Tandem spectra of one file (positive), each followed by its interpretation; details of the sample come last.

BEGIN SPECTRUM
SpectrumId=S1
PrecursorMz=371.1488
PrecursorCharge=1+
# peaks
187.0749 → 100 [C12H11O2+ (C9H12O4 lost)]
167.0698 → 77 [C9H11O3+]
172.0514 → 36 [C11H8O2+•]
175.0750 → 26 [C11H11O2+ (C10H12O4 lost)]
161.0591 → 25 [C10H9O2+]
159.0799 → 25 [C11H11O+]
133.0643 → 25 [C9H9O+]
105.0693 → 16 [C8H9+]
137.0591 → 14 [C8H9O2+]
129.0693 → 10 [C10H9+]
249.0907 → 9 [C17H13O2+ (C4H10O4 lost)]
107.0485 → 8 [C7H7O+]
217.0858 → 8 [C13H13O3+ (C8H10O3 lost)]
191.0699 → 8 [C11H11O3+ (C10H12O3 lost)]
END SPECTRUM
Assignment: Tentative composition C21H23O6+. Estimated probability 0.78. Eluted at 300 s.

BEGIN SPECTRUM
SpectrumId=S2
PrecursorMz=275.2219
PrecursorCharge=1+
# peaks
81.0695 → 100 [C6H9+ (C9H22O4 lost)]
95.0851 → 66 [C7H11+ (C8H20O4 lost)]
135.1165 → 58 [C10H15+ (C5H16O4 lost)]
85.0644 → 57 [C5H9O+ (C10H22O3 lost)]
107.0852 → 46 [C8H11+ (C7H20O4 lost)]
109.1009 → 42 [C8H13+ (C7H18O4 lost)]
123.1164 → 40 [C9H15+ (C6H16O4 lost)]
93.0695 → 36 [C7H9+ (C8H22O4 lost)]
99.0800 → 24 [C6H11O+ (C9H20O3 lost)]
79.0539 → 20 [C6H7+ (C9H24O4 lost)]
153.1268 → 20
97.0644 → 17 [C6H9O+ (C9H22O3 lost)]
121.1006 → 17 [C9H13+ (C6H18O4 lost)]
119.0851 → 16 [C9H11+ (C6H20O4 lost)]
END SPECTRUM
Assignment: Ion C15H31O4+, likely [M+H]+ of C15H30O4; structure open. Estimated probability 0.96. Eluted at 301 s.

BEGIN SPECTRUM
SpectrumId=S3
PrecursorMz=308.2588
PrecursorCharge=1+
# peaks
122.0960 → 100 [C8H12N+ (C11H22O2 lost)]
138.1273 → 83 [C9H16N+ (C10H18O2 lost)]
137.1195 → 40
81.0694 → 35 [C6H9+]
308.2587 → 18 [precursor]
107.0851 → 15 [C8H11+]
135.1164 → 15 [C10H15+ (C9H19NO2 lost)]
93.0694 → 14 [C7H9+]
150.1274 → 12 [C10H16N+ (C9H18O2 lost)]
72.0804 → 11 [C4H10N+]
70.0647 → 11 [C4H8N+]
124.1116 → 8 [C8H14N+ (C11H20O2 lost)]
147.1165 → 7 [C11H15+ (C8H19NO2 lost)]
79.0538 → 5 [C6H7+]
END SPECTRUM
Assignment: The ion is C19H34NO2+. Estimated probability 1.00. Eluted at 304 s.

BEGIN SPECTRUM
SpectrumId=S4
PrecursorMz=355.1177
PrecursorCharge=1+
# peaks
137.0594 → 100 [C8H9O2+]
151.0750 → 71 [C9H11O2+]
201.0905 → 30 [C13H13O2+ (C7H6O4 lost)]
187.0750 → 25 [C12H11O2+ (C8H8O4 lost)]
189.0904 → 24 [C12H13O2+ (C8H6O4 lost)]
201.0541 → 22 [C12H9O3+ (C8H10O3 lost)]
284.1045 → 20 [C17H16O4+•]
203.1060 → 17 [C13H15O2+ (C7H4O4 lost)]
188.0828 → 17 [C12H12O2+•]
291.1020 → 16
175.0752 → 12 [C11H11O2+ (C9H8O4 lost)]
305.1174 → 12
174.0673 → 10 [C11H10O2+•]
136.0517 → 10
END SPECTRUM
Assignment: Tentative composition C20H19O6+. Estimated probability 0.89. Eluted at 304 s.

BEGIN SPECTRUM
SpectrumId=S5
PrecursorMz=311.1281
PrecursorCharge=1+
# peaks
137.0595 → 100 [C8H9O2+ (C11H10O2 lost)]
219.0804 → 52 [C16H11O+ (C3H8O3 lost)]
251.1066 → 40 [C17H15O2+ (C2H4O2 lost)]
191.0853 → 37 [C15H11+ (C4H8O4 lost)]
133.0280 → 23 [C8H5O2+ (C11H14O2 lost)]
187.0750 → 18 [C12H11O2+ (C7H8O2 lost)]
133.0645 → 13 [C9H9O+ (C10H10O3 lost)]
247.0753 → 12 [C17H11O2+ (C2H8O2 lost)]
236.0836 → 12
70.0648 → 11
105.0696 → 10 [C8H9+]
159.0801 → 9 [C11H11O+ (C8H8O3 lost)]
161.0594 → 9 [C10H9O2+ (C9H10O2 lost)]
109.0645 → 7 [C7H9O+]
END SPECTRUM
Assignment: Formula only (level 4): ion C19H19O4+; adduct uncertain. Eluted at 308 s.

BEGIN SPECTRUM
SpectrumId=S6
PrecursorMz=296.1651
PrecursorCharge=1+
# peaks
251.1067 → 100 [C17H15O2+ (C2H7N lost)]
58.0649 → 100 [C3H8N+]
219.0805 → 82 [C16H11O+ (C3H11NO lost)]
191.0854 → 27 [C15H11+ (C4H11NO2 lost)]
236.0829 → 9
62.0057 → 7
174.0523 → 4
221.0963 → 3
END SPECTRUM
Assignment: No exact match. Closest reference: Magnoflorine, COc1ccc2c(c1O)-c1c(O)c(OC)cc3c1C(C2)[N+](C)(C)CC3 ([M]+ 342.1700), shifted by -46.0055 (-CH2O2). That gives C19H22NO2+. The formula is firmer than the structure. Eluted at 310 s.

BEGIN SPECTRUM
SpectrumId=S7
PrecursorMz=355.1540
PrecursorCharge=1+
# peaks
175.0752 → 100 [C11H11O2+ (C10H12O3 lost)]
167.0701 → 56 [C9H11O3+ (C12H12O2 lost)]
169.0647 → 20 [C12H9O+ (C9H14O4 lost)]
147.0802 → 20 [C10H11O+]
161.0595 → 17 [C10H9O2+ (C11H14O3 lost)]
137.0594 → 15 [C8H9O2+]
193.0857 → 14 [C11H13O3+ (C10H10O2 lost)]
133.0645 → 13 [C9H9O+]
201.0907 → 11 [C13H13O2+ (C8H10O3 lost)]
151.0752 → 9 [C9H11O2+]
119.0852 → 8 [C9H11+]
187.0755 → 7 [C12H11O2+ (C9H12O3 lost)]
105.0695 → 6 [C8H9+]
141.0695 → 6 [C11H9+]
END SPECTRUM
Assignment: The ion is C21H23O5+. Estimated probability 0.99. Eluted at 313 s.

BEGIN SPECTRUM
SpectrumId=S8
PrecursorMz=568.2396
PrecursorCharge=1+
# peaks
175.0756 → 100 [C11H11O2+]
167.0704 → 67 [C9H11O3+]
193.0861 → 39 [C11H13O3+]
205.0860 → 29 [C12H13O3+]
137.0596 → 25 [C8H9O2+]
187.0756 → 21 [C12H11O2+]
173.0601 → 20 [C11H9O2+]
217.0868 → 17
161.0596 → 13 [C10H9O2+]
309.1135 → 12 [C22H15NO+•]
145.0646 → 10 [C10H9O+]
341.1393 → 9
85.0281 → 9 [C4H5O2+]
321.1140 → 8
END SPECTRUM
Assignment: Ion C27H38NO12+, likely [M+NH4]+ of C27H34O12; structure open. Likely class: Lignan glycosides. Estimated probability 0.98. Eluted at 314 s.
Structure candidates for C27H34O12 [M+NH4]+, most likely first: Eucommin A, COc1cc(C2OCC3C(c4cc(OC)c(OC5OC(CO)C(O)C(O)C5O)c(OC)c4)OCC23)ccc1O (0.10); Isoeucommin A, COc1cc(C2OCC3C(c4cc(OC)c(O)c(OC)c4)OCC23)ccc1OC1OC(CO)C(O)C(O)C1O (0.09); something else (0.81)

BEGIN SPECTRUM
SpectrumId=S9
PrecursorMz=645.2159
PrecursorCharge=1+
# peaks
483.1620 → 100 [C24H28NaO9+ (C6H10O5 lost)]
167.0700 → 27 [C9H11O3+]
645.2148 → 26 [precursor]
111.0051 → 6 [C3H4NaO3+]
379.1155 → 6
622.4798 → 6
118.1515 → 6
349.7715 → 5
90.9945 → 5
537.1082 → 5
165.1621 → 5
79.9153 → 5
END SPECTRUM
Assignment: Ion C30H38NaO14+, likely [M+Na]+ of C30H38O14; structure open. Estimated probability 0.95. Eluted at 315 s.

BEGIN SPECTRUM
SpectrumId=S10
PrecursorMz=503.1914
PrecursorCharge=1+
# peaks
137.0598 → 100 [C8H9O2+]
175.0756 → 45 [C11H11O2+]
251.1069 → 21 [C17H15O2+]
199.0754 → 18 [C13H11O2+]
291.1020 → 17
161.0597 → 15 [C10H9O2+]
85.0284 → 15 [C4H5O2+]
279.1020 → 14
187.0755 → 10 [C12H11O2+]
311.1281 → 10 [C19H19O4+ (C7H12O6 lost)]
185.0422 → 9
323.1275 → 8 [C20H19O4+ (C6H12O6 lost)]
263.1069 → 8 [C18H15O2+]
259.0755 → 8 [C18H11O2+]
END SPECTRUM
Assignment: The ion is C26H31O10+. Estimated probability 1.00. Eluted at 317 s.

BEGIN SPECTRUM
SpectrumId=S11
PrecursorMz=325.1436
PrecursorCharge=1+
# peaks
175.0752 → 100 [C11H11O2+ (C9H10O2 lost)]
137.0594 → 88 [C8H9O2+ (C12H12O2 lost)]
147.0802 → 33 [C10H11O+ (C10H10O3 lost)]
169.0647 → 22 [C12H9O+ (C8H12O3 lost)]
131.0487 → 21 [C9H7O+ (C11H14O3 lost)]
163.0750 → 15 [C10H11O2+ (C10H10O2 lost)]
91.0537 → 13 [C7H7+]
119.0853 → 11 [C9H11+]
163.0385 → 11 [C9H7O3+ (C11H14O lost)]
133.0278 → 10 [C8H5O2+ (C12H16O2 lost)]
129.0698 → 10 [C10H9+ (C10H12O4 lost)]
103.0538 → 8 [C8H7+]
187.0749 → 7 [C12H11O2+ (C8H10O2 lost)]
83.0852 → 6 [C6H11+]
END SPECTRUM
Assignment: The ion is C20H21O4+. Estimated probability 0.99. Eluted at 317 s.

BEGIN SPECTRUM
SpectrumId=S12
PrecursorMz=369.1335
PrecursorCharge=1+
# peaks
107.0488 → 100 [C7H7O+]
163.0386 → 40 [C9H7O3+]
135.0437 → 39 [C8H7O2+]
167.0701 → 39 [C9H11O3+]
191.0699 → 21 [C11H11O3+ (C10H10O3 lost)]
163.0749 → 14 [C10H11O2+]
131.0488 → 12 [C9H7O+]
161.0594 → 11 [C10H9O2+]
187.0752 → 10 [C12H11O2+ (C9H10O4 lost)]
217.0863 → 9
111.0437 → 9 [C6H7O2+]
101.0593 → 8 [C5H9O2+]
137.0595 → 8 [C8H9O2+]
103.0539 → 8 [C8H7+]
END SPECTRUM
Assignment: Tentative composition C21H21O6+. Estimated probability 0.89. Eluted at 320 s.

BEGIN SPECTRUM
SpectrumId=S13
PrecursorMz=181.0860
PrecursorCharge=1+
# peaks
91.0538 → 100 [C7H7+ (C3H6O3 lost)]
95.0488 → 74 [C6H7O+ (C4H6O2 lost)]
121.0644 → 58 [C8H9O+ (C2H4O2 lost)]
111.9680 → 44
103.0539 → 38 [C8H7+ (C2H6O3 lost)]
70.9415 → 30
57.9345 → 25
93.0695 → 25 [C7H9+ (C3H4O3 lost)]
106.0409 → 24 [C7H6O+•]
98.9610 → 22
116.9715 → 21
137.0594 → 20 [C8H9O2+ (C2H4O lost)]
65.0383 → 20 [C5H5+ (C5H8O3 lost)]
55.0176 → 15 [C3H3O+ (C7H10O2 lost)]
END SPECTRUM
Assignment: The ion is C10H13O3+. Estimated probability 1.00. Eluted at 321 s.

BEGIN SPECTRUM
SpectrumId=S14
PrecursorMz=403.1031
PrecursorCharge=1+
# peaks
271.0602 → 100 [C15H11O5+ (C5H8O4 lost)]
181.0856 → 33 [C10H13O3+]
153.0541 → 13 [C8H9O3+]
167.0698 → 10 [C9H11O3+]
137.0591 → 5 [C8H9O2+]
201.0544 → 4 [C12H9O3+]
END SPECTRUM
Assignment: Ion C20H19O9+, likely [M+H]+ of C20H18O9; structure open. Estimated probability 0.95. Eluted at 330 s.
Structure candidates, most likely first: Frangulin B, Cc1cc(O)c2c(c1)C(=O)c1cc(OC3OCC(O)(CO)C3O)cc(O)c1C2=O as [M+H]+ (0.43); Taccalin, Oc1ccc(-c2[o+]c3cc(O)cc(O)c3cc2OC2OCC(O)C(O)C2O)cc1 as [M]+ (0.04); OCC1OC(Oc2cc3c(O)cc(O)cc3[o+]c2-c2ccc(O)cc2)C(O)C1O as [M]+ (0.04); something else (0.49)

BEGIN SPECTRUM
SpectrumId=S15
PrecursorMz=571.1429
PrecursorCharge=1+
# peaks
301.0894 → 100 [C11H18NaO8+]
293.0420 → 89 [C15H10NaO5+]
271.0600 → 49 [C15H11O5+]
571.1422 → 25 [precursor]
374.9977 → 22
155.0309 → 20 [C5H8NaO4+]
425.0841 → 15 [C20H18NaO9+ (C6H10O4 lost)]
302.0240 → 12 [C9H11NaO10+•]
85.0279 → 7 [C4H5O2+]
350.9969 → 7
407.0735 → 6 [C20H16NaO8+ (C6H12O5 lost)]
169.0464 → 5 [C6H10NaO4+]
335.0514 → 4
END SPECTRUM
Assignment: Ion C26H28NaO13+, likely [M+Na]+ of C26H28O13; structure open. Likely class: Flavonoids. Estimated probability 0.99. Eluted at 330 s.

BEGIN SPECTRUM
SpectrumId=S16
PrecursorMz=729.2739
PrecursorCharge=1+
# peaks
153.0546 → 100 [C8H9O3+]
307.0966 → 85 [C19H15O4+]
339.1224 → 77 [C20H19O5+]
167.0704 → 37 [C9H11O3+]
251.1067 → 32 [C17H15O2+]
279.1021 → 24
111.0440 → 24 [C6H7O2+]
351.1225 → 23 [C21H19O5+]
137.0596 → 20 [C8H9O2+]
276.0783 → 19 [C18H12O3+•]
319.0962 → 19 [C20H15O4+]
323.1276 → 17 [C20H19O4+]
125.0597 → 17 [C7H9O2+]
308.1048 → 16
END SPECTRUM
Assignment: The ion is C37H45O15+. Estimated probability 0.92. Eluted at 332 s.

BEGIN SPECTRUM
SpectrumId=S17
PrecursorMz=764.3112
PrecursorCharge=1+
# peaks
325.1066 → 100 [C19H17O5+]
153.0544 → 86 [C8H9O3+]
357.1326 → 35 [C20H21O6+]
191.0702 → 21 [C11H11O3+]
247.0967 → 19 [C14H15O4+]
297.1125 → 15
339.1223 → 13 [C20H19O5+]
307.0960 → 12 [C19H15O4+]
111.0439 → 10 [C6H7O2+]
163.0752 → 10 [C10H11O2+]
151.0388 → 9 [C8H7O3+]
167.0703 → 9 [C9H11O3+]
137.0596 → 8 [C8H9O2+]
125.0595 → 8 [C7H9O2+]
END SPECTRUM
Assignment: Ion C37H50NO16+, likely [M+NH4]+ of C37H46O16; structure open. Estimated probability 0.93. Eluted at 332 s.

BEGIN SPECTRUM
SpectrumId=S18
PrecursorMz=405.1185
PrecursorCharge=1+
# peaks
273.0755 → 100 [C15H13O5+ (C5H8O4 lost)]
249.0392 → 71 [C12H9O6+ (C8H12O3 lost)]
219.0287 → 60 [C11H7O5+ (C9H14O4 lost)]
147.0437 → 50 [C9H7O2+]
153.0178 → 49 [C7H5O4+]
231.0287 → 48 [C12H7O5+ (C8H14O4 lost)]
195.0285 → 40 [C9H7O5+]
183.0286 → 18 [C8H7O5+]
165.0177 → 14 [C8H5O4+]
191.0331 → 10 [C10H7O4+]
203.0332 → 10 [C11H7O4+]
121.0280 → 9 [C7H5O2+]
167.0701 → 8 [C9H11O3+]
181.0497 → 8 [C9H9O4+]
END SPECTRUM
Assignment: Ion C20H21O9+, likely [M+H]+ of C20H20O9; structure open. Likely class: Flavonoids. Estimated probability 0.97. Eluted at 335 s.

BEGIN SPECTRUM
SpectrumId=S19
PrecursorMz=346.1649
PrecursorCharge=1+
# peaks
194.0937 → 100 [C11H14O3+•]
161.0597 → 69 [C10H9O2+ (C9H15NO3 lost)]
193.0860 → 67 [C11H13O3+ (C8H11NO2 lost)]
133.0648 → 44 [C9H9O+]
105.0698 → 27 [C8H9+]
167.0704 → 22 [C9H11O3+ (C10H13NO2 lost)]
175.0756 → 22 [C11H11O2+ (C8H13NO3 lost)]
178.0627 → 17 [C10H10O3+•]
137.0598 → 11 [C8H9O2+]
115.0543 → 8 [C9H7+]
157.0646 → 8 [C11H9O+ (C8H15NO4 lost)]
143.0493 → 7 [C10H7O+]
165.0912 → 7 [C10H13O2+ (C9H11NO3 lost)]
163.0754 → 7 [C10H11O2+ (C9H13NO3 lost)]
END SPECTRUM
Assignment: The ion is C19H24NO5+. Estimated probability 0.98. Eluted at 336 s.

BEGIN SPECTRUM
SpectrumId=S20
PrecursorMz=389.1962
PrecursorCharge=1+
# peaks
137.0595 → 100 [C8H9O2+]
181.0860 → 47 [C10H13O3+]
166.0625 → 11 [C9H10O3+•]
207.1014 → 5 [C12H15O3+ (C10H14O3 lost)]
133.0646 → 5 [C9H9O+]
163.0752 → 5 [C10H11O2+]
151.0752 → 5 [C9H11O2+]
189.0909 → 5 [C12H13O2+]
177.0915 → 4
193.0858 → 4
161.0594 → 4
167.0699 → 3
END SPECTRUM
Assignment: The ion is C22H29O6+. Estimated probability 1.00. Eluted at 338 s.

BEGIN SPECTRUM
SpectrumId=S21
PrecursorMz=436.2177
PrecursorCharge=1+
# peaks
153.1268 → 100 [C10H17O+]
135.1164 → 46 [C10H15+]
85.0280 → 29 [C4H5O2+]
127.0383 → 27 [C6H7O3+]
93.0695 → 26 [C7H9+]
97.0280 → 24 [C5H5O2+]
87.0073 → 24 [C3H3O3+]
107.0850 → 23 [C8H11+]
81.0694 → 20 [C6H9+]
149.0229 → 19 [C8H5O3+]
105.0178 → 17 [C3H5O4+]
109.0277 → 14 [C6H5O2+]
69.0332 → 13 [C4H5O+]
109.0646 → 8 [C7H9O+]
END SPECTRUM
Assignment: Ion C19H34NO10+, likely [M+NH4]+ of C19H30O10; structure open. Estimated probability 0.95. Eluted at 341 s.

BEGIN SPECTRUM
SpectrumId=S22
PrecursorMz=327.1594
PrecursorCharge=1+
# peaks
137.0597 → 100 [C8H9O2+ (C12H14O2 lost)]
163.0754 → 40 [C10H11O2+ (C10H12O2 lost)]
133.0648 → 30 [C9H9O+ (C11H14O3 lost)]
131.0491 → 23 [C9H7O+ (C11H16O3 lost)]
135.0803 → 16 [C9H11O+ (C11H12O3 lost)]
151.0754 → 13 [C9H11O2+ (C11H12O2 lost)]
103.0540 → 10 [C8H7+]
264.1109 → 8
145.0647 → 8 [C10H9O+ (C10H14O3 lost)]
249.0874 → 7
121.0648 → 6 [C8H9O+]
105.0696 → 5 [C8H9+]
157.0648 → 4
175.0761 → 3
END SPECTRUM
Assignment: The ion is C20H23O4+. Estimated probability 1.00. Eluted at 342 s.
Structure candidates, most likely first: Secoisolariciresinol, COc1cc(CC(CO)C(CO)Cc2ccc(O)c(OC)c2)ccc1O as [M+H-2H2O]+ (0.30); COc1ccc2c(c1)CC(C1COc3ccc(OC)cc3C1)CO2 as [M+H]+ (0.03); something else (0.67)

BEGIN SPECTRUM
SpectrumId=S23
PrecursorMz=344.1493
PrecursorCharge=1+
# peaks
175.0387 → 100 [C10H7O3+ (C9H15NO2 lost)]
207.0650 → 55 [C11H11O4+ (C8H11NO lost)]
147.0437 → 51 [C9H7O2+ coumaroyl acylium]
121.0644 → 48 [C8H9O+]
119.0488 → 34 [C8H7O+]
91.0538 → 10 [C7H7+ benzyl/tropylium]
93.0695 → 5 [C7H9+]
END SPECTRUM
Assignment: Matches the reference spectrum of N-trans-Sinapoyltyramine. Formula C19H21NO5, ion [M+H]+, structure COc1cc(C=CC(=O)NCCc2ccc(O)cc2)cc(OC)c1O. Belongs to Phenylpropanoids and polyketides > Cinnamic acids and derivatives. Eluted at 348 s.

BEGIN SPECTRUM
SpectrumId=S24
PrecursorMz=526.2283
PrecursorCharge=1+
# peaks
167.0703 → 100 [C9H11O3+]
193.0860 → 29 [C11H13O3+]
163.0752 → 24 [C10H11O2+]
181.0864 → 8
161.0596 → 7 [C10H9O2+]
233.1177 → 5
131.0490 → 4 [C9H7O+]
323.1291 → 4
179.0706 → 4
151.0754 → 4
137.0597 → 4
187.0755 → 4
219.1015 → 3
201.0909 → 3
END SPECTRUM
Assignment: Ion C25H36NO11+, likely [M+NH4]+ of C25H32O11; structure open. Likely class: Dibenzylbutane lignans. Estimated probability 0.99. Eluted at 348 s.

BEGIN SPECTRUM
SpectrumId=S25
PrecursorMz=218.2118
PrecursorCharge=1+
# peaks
88.0754 → 100 [C4H10NO+ (C8H18O lost)]
70.0649 → 66 [C4H8N+ (C8H20O2 lost)]
106.0860 → 47 [C4H12NO2+ (C8H16 lost)]
128.9505 → 46
55.9343 → 43
57.0698 → 37 [C4H9+ (C8H19NO2 lost)]
218.2117 → 29 [precursor]
102.0911 → 23 [C5H12NO+ (C7H16O lost)]
96.9607 → 19
114.9715 → 18
71.0854 → 12 [C5H11+ (C7H17NO2 lost)]
135.9453 → 11
200.2012 → 11 [C12H26NO+ (H2O lost)]
90.9476 → 10
END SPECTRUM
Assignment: The ion is C12H28NO2+. Estimated probability 1.00. Eluted at 351 s.
Structure candidates, most likely first: 2-[2-hydroxyethyl(octyl)amino]ethanol, CCCCCCCCN(CCO)CCO as [M+H]+ (0.34); Dodecanoic acid, CCCCCCCCCCCC(=O)O as [M+NH4]+ (0.25); something else (0.41)

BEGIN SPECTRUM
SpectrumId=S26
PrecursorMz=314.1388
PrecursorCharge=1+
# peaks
121.0647 → 100 [C8H9O+ (C10H11NO3 lost)]
177.0547 → 97 [C10H9O3+ feruloyl acylium]
145.0283 → 96 [C9H5O2+ (C9H15NO2 lost)]
117.0334 → 16 [C8H5O+ (C10H15NO3 lost)]
93.0697 → 10 [C7H9+]
149.0597 → 5 [C9H9O2+ (C9H11NO2 lost)]
103.0541 → 5 [C8H7+]
91.0541 → 4 [C7H7+ benzyl/tropylium]
END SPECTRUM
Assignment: Level 2: feruloyltyramine | C18H19NO4 | [M+H]+ | COc1cc(C=CC(=O)NCCc2ccc(O)cc2)ccc1O. Class: Phenols. Eluted at 351 s.

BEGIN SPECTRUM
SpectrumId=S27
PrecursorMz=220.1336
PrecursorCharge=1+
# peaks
121.0645 → 100 [C8H9O+ (C5H9NO lost)]
55.0540 → 64 [C4H7+ (C9H11NO2 lost)]
83.0488 → 30 [C5H7O+ (C8H11NO lost)]
93.0696 → 23 [C7H9+ (C6H9NO2 lost)]
103.0539 → 12 [C8H7+ (C5H11NO2 lost)]
91.0539 → 11 [C7H7+ (C6H11NO2 lost)]
95.0488 → 6
END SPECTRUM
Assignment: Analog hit: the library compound | CCCC=CC(=O)NCCc1ccc(O)cc1 | [M+H]+ | delta -14.0157 | -CH2. So [M+H]+ of C13H17NO2. The link is tentative. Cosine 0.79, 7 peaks. Eluted at 354 s.

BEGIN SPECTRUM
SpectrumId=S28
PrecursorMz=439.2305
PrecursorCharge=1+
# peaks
439.2297 → 100 [precursor]
133.1010 → 20 [C10H13+]
137.0959 → 12 [C9H13O+]
191.1430 → 4 [C13H19O+]
277.1771 → 3 [C15H26NaO3+ (C6H10O5 lost)]
203.0521 → 3 [C6H12NaO6+]
107.0854 → 3 [C8H11+]
109.1009 → 2 [C8H13+]
69.0331 → 2 [C4H5O+]
149.1325 → 2 [C11H17+]
121.1010 → 2 [C9H13+]
135.0794 → 2 [C9H11O+]
137.9216 → 1
276.0039 → 1
END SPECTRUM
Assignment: Ion C21H36NaO8+, likely [M+Na]+ of C21H36O8; structure open. Estimated probability 0.94. Eluted at 357 s.

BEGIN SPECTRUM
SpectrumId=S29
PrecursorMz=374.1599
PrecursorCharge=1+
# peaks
175.0391 → 100 [C10H7O3+ (C10H17NO3 lost)]
207.0655 → 64 [C11H11O4+ (C9H13NO2 lost)]
147.0441 → 47 [C9H7O2+]
119.0492 → 32 [C8H7O+]
151.0755 → 14 [C9H11O2+]
91.0541 → 10 [C7H7+]
END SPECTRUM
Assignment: The ion is C20H24NO6+. Likely class: Cinnamic acids and derivatives. Estimated probability 1.00. Eluted at 357 s.

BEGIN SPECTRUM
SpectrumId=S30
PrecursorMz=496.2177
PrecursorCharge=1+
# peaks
137.0596 → 100 [C8H9O2+]
163.0753 → 67 [C10H11O2+]
167.0703 → 59 [C9H11O3+]
151.0753 → 13 [C9H11O2+]
175.0757 → 10 [C11H11O2+]
131.0491 → 10 [C9H7O+]
193.0865 → 7
203.1068 → 6 [C13H15O2+]
133.0644 → 6 [C9H9O+]
293.1192 → 5
189.0905 → 4 [C12H13O2+]
135.0802 → 4
165.0913 → 3
187.0758 → 3
END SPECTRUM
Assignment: Ion C24H34NO10+, likely [M+NH4]+ of C24H30O10; structure open. Estimated probability 0.97. Eluted at 357 s.

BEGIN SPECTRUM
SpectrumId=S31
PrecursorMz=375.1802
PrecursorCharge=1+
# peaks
137.0593 → 100 [C8H9O2+]
167.0699 → 37 [C9H11O3+]
163.0750 → 24 [C10H11O2+]
131.0487 → 17 [C9H7O+]
151.0752 → 9 [C9H11O2+]
175.0389 → 8 [C10H7O3+]
176.0422 → 8
147.0439 → 6 [C9H7O2+]
208.0685 → 6
107.0488 → 5 [C7H7O+]
103.0537 → 5 [C8H7+]
133.0645 → 5 [C9H9O+]
119.0487 → 5 [C8H7O+]
135.0803 → 4 [C9H11O+]
END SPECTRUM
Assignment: The ion is C21H27O6+. Estimated probability 1.00. Eluted at 358 s.
Structure candidates, most likely first: COc1cc(CC(CO)C(CO)Cc2cc(OC)c(O)c(OC)c2)ccc1O as [M+H-H2O]+ (0.18); COc1cc(CC2COCC2Cc2cc(OC)c(O)c(OC)c2)ccc1O as [M+H]+ (in silico) (0.04); something else (0.78)

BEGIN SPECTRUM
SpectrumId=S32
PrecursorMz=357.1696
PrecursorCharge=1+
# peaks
151.0752 → 100 [C9H11O2+]
189.0909 → 79 [C12H13O2+ (C9H12O3 lost)]
201.0907 → 54 [C13H13O2+ (C8H12O3 lost)]
136.0517 → 45 [C8H8O2+•]
174.0674 → 31 [C11H10O2+•]
137.0595 → 17 [C8H9O2+]
311.1285 → 9
135.0438 → 8 [C8H7O2+]
160.0879 → 8
163.0756 → 6 [C10H11O2+ (C11H14O3 lost)]
211.9177 → 6
177.0928 → 5
175.0757 → 5 [C11H11O2+ (C10H14O3 lost)]
139.0754 → 5 [C8H11O2+]
END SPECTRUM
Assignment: The ion is C21H25O5+. Estimated probability 1.00. Eluted at 359 s.

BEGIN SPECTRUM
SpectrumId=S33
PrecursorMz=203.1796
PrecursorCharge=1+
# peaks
105.0702 → 100 [C8H9+ (C7H14 lost)]
81.0701 → 98 [C6H9+ (C9H14 lost)]
119.0860 → 70 [C9H11+ (C6H12 lost)]
147.1175 → 58
69.0700 → 38 [C5H9+ (C10H14 lost)]
133.1017 → 36 [C10H13+ (C5H10 lost)]
95.0858 → 36 [C7H11+ (C8H12 lost)]
93.0701 → 23 [C7H9+ (C8H14 lost)]
91.0545 → 23 [C7H7+ (C8H16 lost)]
109.1015 → 23 [C8H13+ (C7H10 lost)]
55.0544 → 20 [C4H7+ (C11H16 lost)]
67.0544 → 18 [C5H7+ (C10H16 lost)]
161.1332 → 17
107.0858 → 17 [C8H11+ (C7H12 lost)]
END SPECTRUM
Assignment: The ion is C15H23+. Estimated probability 1.00. Eluted at 359 s.

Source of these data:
Organism: Piper nigrum
Study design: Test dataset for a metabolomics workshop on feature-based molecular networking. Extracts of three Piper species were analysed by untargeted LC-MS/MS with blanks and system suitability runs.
Run details: method: Orbitrap ID-X, LC-MS/MS
Dataset: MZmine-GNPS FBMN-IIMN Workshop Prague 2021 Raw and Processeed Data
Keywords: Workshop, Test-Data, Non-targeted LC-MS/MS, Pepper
